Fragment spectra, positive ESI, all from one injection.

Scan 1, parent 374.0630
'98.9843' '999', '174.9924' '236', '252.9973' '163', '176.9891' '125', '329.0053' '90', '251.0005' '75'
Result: No confident match or formula. Eluted at 567 s.

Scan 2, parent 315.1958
'315.1961' '999' (precursor), '187.1119' '767' (C13H15O+), '297.1853' '283' (C20H25O2+), '269.1910' '179' (C19H25O+), '109.1012' '122' (C8H13+), '227.1430' '86' (C16H19O+), '95.0858' '85' (C7H11+), '199.1116' '83' (C14H15O+), '81.0701' '77' (C6H9+), '213.1274' '75' (C15H17O+), '149.0598' '75' (C9H9O2+), '279.1748' '75' (C20H23O+), '133.1006' '65' (C10H13+), '297.3341' '65'
Result: Composition C20H27O3+; not identified further. Eluted at 614 s.

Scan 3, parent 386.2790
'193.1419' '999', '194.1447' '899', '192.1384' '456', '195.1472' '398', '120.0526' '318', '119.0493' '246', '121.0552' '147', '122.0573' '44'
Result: Not annotated. Eluted at 479 s.

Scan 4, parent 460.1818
'89.0599' '999' (C4H9O2+), '133.0860' '740' (C6H13O3+), '415.2544' '370', '407.1364' '231', '177.1123' '219' (C8H17O4+), '379.1410' '181', '361.1287' '175' (C19H21O7+), '425.1517' '158', '389.1220' '132', '343.1180' '112' (C19H19O6+), '425.1041' '95', '315.1236' '89' (C18H19O5+), '329.1028' '81' (C18H17O6+), '407.0949' '78'
Result: C20H30NO11+; most likely C20H26O11 as [M+NH4]+. No structure assigned. Eluted at 233 s.
Ranked candidates for C20H26O11 [M+NH4]+: 0.09 Yadanziolide B, CC1=CC(=O)C(O)C2(C)C1C(O)C1OC(=O)C(O)C3(O)C4(CO)OCC13C2C(O)C4O | 0.05 Pasakbumin D, CC1=CC(=O)C(O)C2(C)C1CC1OC(=O)C(O)C3(O)C(O)(CO)C(O)C4(O)OCC13C42 | 0.86 something else

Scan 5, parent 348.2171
'348.2178' '999' (precursor), '316.1911' '357' (C19H26NO3+), '89.0599' '145', '133.0860' '77', '313.1288' '50', '295.1183' '41', '249.1122' '33' (C14H17O4+), '80.0546' '33', '267.1237' '30', '124.1124' '28' (C8H14N+), '177.1122' '25', '102.0678' '24', '107.0857' '21' (C8H11+), '235.0972' '20' (C13H15O4+)
Result: Composition C20H30NO4+; not identified further. Eluted at 293 s.

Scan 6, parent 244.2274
'191.1796' '999' (C14H23+), '227.2006' '883' (C14H27O2+), '151.1484' '470' (C11H19+), '109.1012' '405' (C8H13+), '135.1171' '377', '95.0856' '375' (C7H11+), '149.1325' '374' (C11H17+), '121.1013' '332' (C9H13+), '123.1169' '269' (C9H15+), '226.1319' '170', '107.0857' '154' (C8H11+), '83.0858' '137' (C6H11+), '226.1805' '132', '127.1118' '127' (C8H15O+)
Result: Composition C14H30NO2+; not identified further. Eluted at 589 s.

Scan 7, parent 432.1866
'397.1506' '999' (C19H25O9+), '379.1383' '917' (C19H23O8+), '351.1439' '653' (C18H23O7+), '333.1332' '609' (C18H21O6+), '361.1271' '352', '337.1279' '325' (C17H21O7+), '315.1230' '316' (C18H19O5+), '287.1282' '307' (C17H19O4+), '319.1180' '300' (C17H19O6+), '305.1385' '278' (C17H21O5+), '301.1076' '277' (C17H17O5+), '351.1067' '230' (C17H19O8+), '273.1129' '228' (C16H17O4+), '305.1021' '226' (C16H17O6+)
Result: C19H30NO10+; most likely C19H26O10 as [M+NH4]+. No structure assigned. Eluted at 280 s.

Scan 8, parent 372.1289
'337.0923' '999' (C16H17O8+), '319.1178' '769', '337.1288' '667', '355.1008' '566', '309.0976' '544' (C15H17O7+), '291.1228' '542', '355.1418' '496', '273.1122' '433', '301.1069' '428', '291.0869' '423' (C15H15O6+), '319.0814' '406' (C16H15O7+), '354.1157' '389', '180.1020' '310' (C10H14NO2+), '273.0763' '268' (C15H13O5+)
Result: Composition C16H22NO9+; not identified further. Eluted at 174 s.

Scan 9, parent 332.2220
'332.2244' '999' (precursor), '91.0544' '946' (C7H7+), '315.1969' '681', '240.2689' '528', '297.1865' '343', '149.0599' '313' (C9H9O2+), '95.0855' '291' (C7H11+), '81.0702' '255' (C6H9+), '109.1014' '254' (C8H13+), '269.1901' '243' (C19H25O+), '314.2178' '197', '119.0857' '169' (C9H11+), '279.2322' '165', '121.1011' '161' (C9H13+)
Result: Composition C20H30NO3+; not identified further. Eluted at 619 s.

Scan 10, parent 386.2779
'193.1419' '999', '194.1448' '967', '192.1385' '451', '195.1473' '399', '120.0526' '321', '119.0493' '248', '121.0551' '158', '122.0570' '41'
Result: Unassigned. Eluted at 479 s.

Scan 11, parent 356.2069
'321.1700' '999' (C18H25O5+), '339.1804' '794' (C18H27O6+), '303.1594' '690' (C18H23O4+), '275.1642' '646' (C17H23O3+), '321.1332' '494', '339.1430' '450', '293.1378' '387' (C16H21O5+), '257.1537' '329' (C17H21O2+), '293.1747' '300' (C17H25O4+), '285.1493' '290' (C18H21O3+), '275.1287' '273' (C16H19O4+), '279.1588' '271' (C16H23O4+), '261.1487' '239' (C16H21O3+), '261.1122' '226' (C15H17O4+)
Result: C18H30NO6+; most likely C18H26O6 as [M+NH4]+. No structure assigned. Eluted at 406 s.

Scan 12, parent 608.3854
'89.0598' '999' (C4H9O2+), '133.0860' '666' (C6H13O3+), '230.1754' '203' (C12H24NO3+), '177.1122' '159' (C8H17O4+), '87.0443' '131' (C4H7O2+), '174.1127' '122' (C8H16NO3+), '591.3581' '47' (C26H55O14+), '131.0708' '42' (C6H11O3+), '221.1383' '37'
Result: Composition C26H58NO14+; not identified further. Likely class: Organooxygen compounds. Eluted at 279 s.

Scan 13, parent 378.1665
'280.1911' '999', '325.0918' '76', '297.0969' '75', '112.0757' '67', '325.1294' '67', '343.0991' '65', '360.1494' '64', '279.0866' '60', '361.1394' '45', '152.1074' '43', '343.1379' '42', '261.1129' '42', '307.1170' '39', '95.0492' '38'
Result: No annotation. Eluted at 210 s.

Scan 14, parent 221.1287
'221.1284' '999' (precursor), '203.1182' '331' (C12H15N2O+), '175.1236' '153' (C11H15N2+), '193.1337' '116' (C11H17N2O+), '146.0836' '32', '177.1019' '29' (C10H13N2O+), '177.1386' '20' (C11H17N2+), '176.1066' '20' (C11H14NO+), '147.0810' '18' (C10H11O+), '204.1386' '17', '105.0694' '16' (C8H9+), '162.0635' '16', '175.0870' '16' (C10H11N2O+), '204.1012' '16' (C12H14NO2+)
Result: Composition C12H17N2O2+; not identified further. Eluted at 146 s.

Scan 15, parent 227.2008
'95.0856' '999' (C7H11+), '109.1013' '969' (C8H13+), '151.1483' '957' (C11H19+), '191.1796' '798' (C14H23+), '149.1326' '646' (C11H17+), '100.1121' '642', '121.1013' '626' (C9H13+), '135.1169' '602', '123.1169' '454' (C9H15+), '107.0856' '399' (C8H11+), '83.0857' '290' (C6H11+), '186.1854' '266', '81.0701' '250' (C6H9+), '209.1651' '211'
Result: C14H27O2+; most likely C14H26O2 as [M+H]+. No structure assigned. Eluted at 589 s.

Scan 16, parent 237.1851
'99.0441' '999' (C5H7O2+), '151.1119' '643' (C10H15O+), '127.1118' '451' (C8H15O+), '133.1014' '332' (C10H13+), '237.1846' '272' (precursor), '192.1385' '234', '145.1013' '230', '107.0856' '200' (C8H11+), '81.0700' '198' (C6H9+), '109.0649' '180' (C7H9O+), '109.1012' '161' (C8H13+), '119.0855' '156' (C9H11+), '121.1010' '153' (C9H13+), '219.1738' '150' (C15H23O+)
Result: Composition C15H25O2+; not identified further. Eluted at 543 s.

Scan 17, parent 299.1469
'299.1474' '999' (precursor), '221.1178' '188' (C13H17O3+), '179.1071' '173' (C11H15O2+), '133.1012' '156' (C10H13+), '235.1331' '148', '107.0856' '142' (C8H11+), '93.0700' '136' (C7H9+), '111.0806' '125' (C7H11O+), '121.1015' '120' (C9H13+), '123.0808' '114' (C8H11O+), '281.1393' '106', '157.1014' '104' (C12H13+), '207.1387' '104' (C13H19O2+), '109.0648' '103' (C7H9O+)
Result: C13H24NaO6+; most likely C13H24O6 as [M+Na]+. No structure assigned. This ion alone may not settle the call. Eluted at 394 s.

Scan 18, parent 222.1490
'222.1485' '999' (precursor), '163.0755' '483' (C10H11O2+), '204.1021' '304', '145.0648' '143' (C10H9O+), '91.0544' '110' (C7H7+), '176.1077' '83' (C11H14NO+), '194.1177' '32' (C11H16NO2+), '204.0659' '32', '119.0856' '31' (C9H11+), '162.0913' '30' (C10H12NO+), '164.1437' '30' (C11H18N+), '178.1231' '29' (C11H16NO+), '117.0698' '27' (C9H9+), '204.1388' '26' (C13H18NO+)
Result: Composition C13H20NO2+; not identified further. Eluted at 143 s.

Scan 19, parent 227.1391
'100.1121' '999' (C6H14N+), '140.0707' '405' (C7H10NO2+), '209.1650' '319', '141.0546' '95' (C7H9O3+), '182.0814' '81' (C9H12NO3+), '181.0858' '46' (C10H13O3+), '167.0704' '45' (C9H11O3+), '191.1068' '44', '209.1157' '41', '83.0858' '38', '121.0646' '37', '95.0492' '35', '109.0646' '33', '145.1011' '32'
Result: Composition C11H19N2O3+; not identified further. Eluted at 233 s.

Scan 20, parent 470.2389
'99.0441' '999' (C5H7O2+), '435.2107' '332', '389.1966' '273' (C22H29O6+), '435.1598' '232', '417.1534' '212', '407.1692' '183' (C21H27O8+), '329.1748' '162' (C20H25O4+), '135.0805' '159' (C9H11O+), '389.1544' '152', '89.0599' '151' (C4H9O2+), '343.1547' '148' (C20H23O5+), '399.1784' '146', '311.1628' '143', '95.0858' '140' (C7H11+)
Result: C23H36NO9+; most likely C23H32O9 as [M+NH4]+. No structure assigned. Eluted at 397 s.

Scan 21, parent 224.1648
'224.1647' '999' (precursor), '206.1542' '652' (C13H20NO+), '164.1073' '212' (C10H14NO+), '165.0550' '92', '93.0700' '78' (C7H9+), '138.0914' '75' (C8H12NO+), '155.9752' '47', '121.0646' '46' (C8H9O+), '200.9730' '46', '178.1224' '42' (C11H16NO+), '141.9588' '42', '113.9638' '37', '177.9566' '33', '152.1072' '30' (C9H14NO+)
Result: C13H22NO2+; most likely C13H21NO2 as [M+H]+. No structure assigned. Eluted at 502 s.

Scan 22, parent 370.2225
'335.1856' '999' (C19H27O5+), '233.1177' '179', '353.1968' '146' (C19H29O6+), '251.1277' '103' (C14H19O4+), '205.1223' '99' (C13H17O2+), '317.1751' '99' (C19H25O4+), '289.1806' '88' (C18H25O3+), '187.1121' '72' (C13H15O+), '335.1501' '69', '307.1908' '65' (C18H27O4+), '271.1696' '63' (C18H23O2+), '353.1587' '62', '370.2209' '60' (precursor), '215.1071' '53'
Result: C19H32NO6+; most likely C19H28O6 as [M+NH4]+. No structure assigned. Eluted at 454 s.

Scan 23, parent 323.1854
'323.1838' '999' (precursor), '209.0811' '823' (C11H13O4+), '247.1333' '298' (C15H19O3+), '265.1437' '281' (C15H21O4+), '249.1128' '263' (C14H17O4+), '305.1728' '254', '207.1012' '150' (C12H15O3+), '191.0704' '126' (C11H11O3+), '287.1631' '98', '245.1534' '86' (C16H21O2+), '163.0757' '78' (C10H11O2+), '125.0598' '77' (C7H9O2+), '133.1008' '67' (C10H13+), '231.1367' '66'
Result: C18H27O5+; most likely C18H26O5 as [M+H]+. No structure assigned. Eluted at 430 s.

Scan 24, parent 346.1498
'311.1129' '999' (C15H19O7+), '293.1024' '870' (C15H17O6+), '265.1074' '610' (C14H17O5+), '247.0962' '547' (C14H15O4+), '110.0603' '518', '329.1204' '463', '275.0919' '330' (C15H15O5+), '283.1179' '326' (C14H19O6+), '293.1385' '285', '219.1015' '275' (C13H15O3+), '311.0770' '273', '251.0918' '220' (C13H15O5+), '177.0912' '215' (C11H13O2+), '191.1067' '209' (C12H15O2+)
Result: Composition C15H24NO8+; not identified further. Eluted at 189 s.

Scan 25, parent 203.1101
'99.0442' '999' (C5H7O2+), '141.0912' '401' (C8H13O2+), '203.1106' '335' (precursor), '95.0857' '166' (C7H11+), '123.0806' '128' (C8H11O+), '97.0651' '123' (C6H9O+), '81.0701' '76' (C6H9+), '171.0848' '41' (C9H15OS+), '83.0493' '36', '113.0962' '35', '111.0442' '31'
Result: Best ion formula, uncertain: C10H19O2S+. Eluted at 68 s.

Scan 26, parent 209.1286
'209.1285' '999' (precursor), '191.1179' '890' (C11H15N2O+), '110.0601' '81' (C6H8NO+), '124.0761' '58' (C7H10NO+), '151.0866' '46' (C8H11N2O+), '176.0944' '42', '148.1120' '33', '162.0785' '32'
Result: Composition C11H17N2O2+; not identified further. Eluted at 143 s.

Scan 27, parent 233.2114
'89.0599' '999', '107.0704' '591' (C4H11O3+), '85.1014' '389' (C6H13+), '215.1434' '59'
Result: C13H29O3+; most likely C13H28O3 as [M+H]+. No structure assigned. Eluted at 606 s.
Ranked candidates for C13H28O3 [M+H]+: 0.27 2-(2-nonoxyethoxy)ethanol, CCCCCCCCCOCCOCCO | 0.10 2-[2-(7-methyloctoxy)ethoxy]ethanol, CC(C)CCCCCCOCCOCCO | 0.63 something else

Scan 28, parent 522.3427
'522.3432' '999' (precursor), '110.0966' '532' (C7H12N+), '504.3330' '405' (C29H46NO6+), '486.3244' '114', '448.3433' '64' (C27H46NO4+), '487.1971' '54', '109.0651' '47' (C7H9O+), '95.0857' '42' (C7H11+), '93.0698' '41' (C7H9+), '430.3310' '39' (C27H44NO3+), '95.0491' '38' (C6H7O+), '105.0699' '30' (C8H9+), '133.1012' '29' (C10H13+), '161.0966' '26' (C11H13O+)
Result: Composition C29H48NO7+; not identified further. Eluted at 393 s.

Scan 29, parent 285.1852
'285.1851' '999' (precursor), '85.0650' '794' (C5H9O+), '267.1746' '617' (C19H23O+), '225.1280' '601' (C16H17O+), '267.1384' '493', '240.2324' '472', '95.0856' '354' (C7H11+), '243.1744' '238' (C17H23O+), '239.1795' '236' (C18H23+), '81.0702' '228' (C6H9+), '123.0804' '207' (C8H11O+), '207.1171' '191' (C16H15+), '141.0908' '184' (C8H13O2+), '197.1539' '173' (C12H21O2+)
Result: Composition C19H25O2+; not identified further. Eluted at 609 s.

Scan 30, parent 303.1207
'117.0547' '999' (C5H9O3+), '303.1207' '918' (precursor), '115.0755' '140' (C6H11O2+), '285.1853' '81', '111.0442' '74' (C6H7O2+), '113.0597' '66' (C6H9O2+), '129.0545' '63' (C6H9O3+), '109.1013' '60' (C8H13+), '161.0810' '54' (C7H13O4+), '143.0706' '51' (C7H11O3+), '95.0855' '39', '147.0656' '36', '101.0597' '32', '285.1493' '31'
Result: C15H20NaO5+; most likely C15H20O5 as [M+Na]+. No structure assigned. Eluted at 575 s.

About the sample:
Source given for the study: environmental samples
Acquired on: Q Exactive
Study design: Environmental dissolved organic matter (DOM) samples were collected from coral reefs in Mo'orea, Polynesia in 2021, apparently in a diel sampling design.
Material: reef water dissolved organic matter
Setting: coral reef
Dataset: Moorea2021 Diel PearlJam Recharge
